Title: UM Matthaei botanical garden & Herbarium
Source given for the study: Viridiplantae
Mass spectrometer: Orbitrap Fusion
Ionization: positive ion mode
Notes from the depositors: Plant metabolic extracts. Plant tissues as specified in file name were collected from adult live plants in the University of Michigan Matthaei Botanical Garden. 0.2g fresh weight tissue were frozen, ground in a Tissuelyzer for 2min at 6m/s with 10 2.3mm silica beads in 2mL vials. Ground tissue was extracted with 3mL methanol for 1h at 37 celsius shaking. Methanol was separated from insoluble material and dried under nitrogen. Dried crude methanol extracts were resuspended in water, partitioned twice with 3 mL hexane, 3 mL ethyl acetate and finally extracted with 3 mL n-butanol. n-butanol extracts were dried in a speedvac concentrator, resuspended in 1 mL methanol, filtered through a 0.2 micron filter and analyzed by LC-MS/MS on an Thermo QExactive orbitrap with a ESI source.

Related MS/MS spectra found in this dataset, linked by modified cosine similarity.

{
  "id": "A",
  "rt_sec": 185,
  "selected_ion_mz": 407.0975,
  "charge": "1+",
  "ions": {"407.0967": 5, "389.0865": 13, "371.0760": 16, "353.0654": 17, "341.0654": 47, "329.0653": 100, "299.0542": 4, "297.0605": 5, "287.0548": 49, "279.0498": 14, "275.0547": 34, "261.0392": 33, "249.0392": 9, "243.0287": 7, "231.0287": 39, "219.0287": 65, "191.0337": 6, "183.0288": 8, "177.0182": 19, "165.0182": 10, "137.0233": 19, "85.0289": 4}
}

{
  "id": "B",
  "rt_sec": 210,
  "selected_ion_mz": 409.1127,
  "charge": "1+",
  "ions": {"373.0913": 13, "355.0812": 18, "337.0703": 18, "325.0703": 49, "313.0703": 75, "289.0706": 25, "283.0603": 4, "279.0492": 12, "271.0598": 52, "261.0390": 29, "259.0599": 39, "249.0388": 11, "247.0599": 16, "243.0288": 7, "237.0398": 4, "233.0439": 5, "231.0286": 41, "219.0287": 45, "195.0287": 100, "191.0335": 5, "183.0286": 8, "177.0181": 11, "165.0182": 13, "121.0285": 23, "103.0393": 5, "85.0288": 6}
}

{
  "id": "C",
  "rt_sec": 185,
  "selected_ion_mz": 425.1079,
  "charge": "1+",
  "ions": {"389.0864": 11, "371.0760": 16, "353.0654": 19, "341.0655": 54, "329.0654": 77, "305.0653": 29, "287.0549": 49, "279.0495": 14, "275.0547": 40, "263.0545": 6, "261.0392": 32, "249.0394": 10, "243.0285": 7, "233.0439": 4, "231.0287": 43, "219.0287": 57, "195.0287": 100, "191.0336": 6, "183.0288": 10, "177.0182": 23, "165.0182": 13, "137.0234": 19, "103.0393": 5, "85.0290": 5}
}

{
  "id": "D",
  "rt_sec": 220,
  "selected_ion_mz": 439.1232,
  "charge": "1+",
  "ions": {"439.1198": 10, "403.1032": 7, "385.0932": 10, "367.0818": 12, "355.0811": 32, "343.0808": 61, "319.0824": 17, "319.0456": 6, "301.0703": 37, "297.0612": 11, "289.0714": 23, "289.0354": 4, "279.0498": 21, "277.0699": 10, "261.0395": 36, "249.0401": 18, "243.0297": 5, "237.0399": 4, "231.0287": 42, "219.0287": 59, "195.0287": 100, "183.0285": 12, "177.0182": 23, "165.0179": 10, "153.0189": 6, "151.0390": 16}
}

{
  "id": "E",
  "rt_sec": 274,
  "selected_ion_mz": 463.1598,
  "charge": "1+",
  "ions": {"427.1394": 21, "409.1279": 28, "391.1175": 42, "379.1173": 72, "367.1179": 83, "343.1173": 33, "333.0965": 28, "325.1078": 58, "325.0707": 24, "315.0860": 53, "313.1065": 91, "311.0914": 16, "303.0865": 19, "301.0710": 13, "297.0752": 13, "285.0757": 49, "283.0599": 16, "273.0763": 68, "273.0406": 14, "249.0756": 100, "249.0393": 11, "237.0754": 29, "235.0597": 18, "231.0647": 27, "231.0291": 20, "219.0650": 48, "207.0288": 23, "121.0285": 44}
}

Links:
B to C: +15.9951, +O
B to D: +30.0105, +CH2O
B to E: +54.0470, +C4H6
A to C: +18.0104, +H2O

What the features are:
B: Neutral formula C19H20O10 ([M+H]+); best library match 1,5-anhydro-1-[2,4,6-trihydroxy-3-(4-hydroxybenzoyl)phenyl]-d-glucitol, SMILES O=C(c1ccc(O)cc1)c1c(O)cc(O)c(C2OC(CO)C(O)C(O)C2O)c1O.
C: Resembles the [M+H]+ spectrum of 1,5-anhydro-1-[2,4,6-trihydroxy-3-(4-hydroxybenzoyl)phenyl]-d-glucitol (O=C(c1ccc(O)cc1)c1c(O)cc(O)c(C2OC(CO)C(O)C(O)C2O)c1O, m/z 409.1129); the precursor differs by +O. That gives C19H20O11 ([M+H]+). Reads as an extra oxygen (hydroxylated or oxidized form). Treat the relationship as a lead only.
D: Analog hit: 1,5-anhydro-1-[2,4,6-trihydroxy-3-(4-hydroxybenzoyl)phenyl]-d-glucitol | O=C(c1ccc(O)cc1)c1c(O)cc(O)c(C2OC(CO)C(O)C(O)C2O)c1O | [M+H]+ | delta +30.0106 | +CH2O. Likely C20H22O11, observed as [M+H]+. The formula is firmer than the structure.
E: The ion is C23H27O10+.
A: Level 3: related to the [M+H-H2O]+ ion of 1,5-anhydro-1-[2,4,6-trihydroxy-3-(4-hydroxybenzoyl)phenyl]-d-glucitol, O=C(c1ccc(O)cc1)c1c(O)cc(O)c(C2OC(CO)C(O)C(O)C2O)c1O, with +O (+15.9949 Da). That gives C19H19O10+. Likely change: an extra oxygen (hydroxylated or oxidized form). The formula is firmer than the structure.
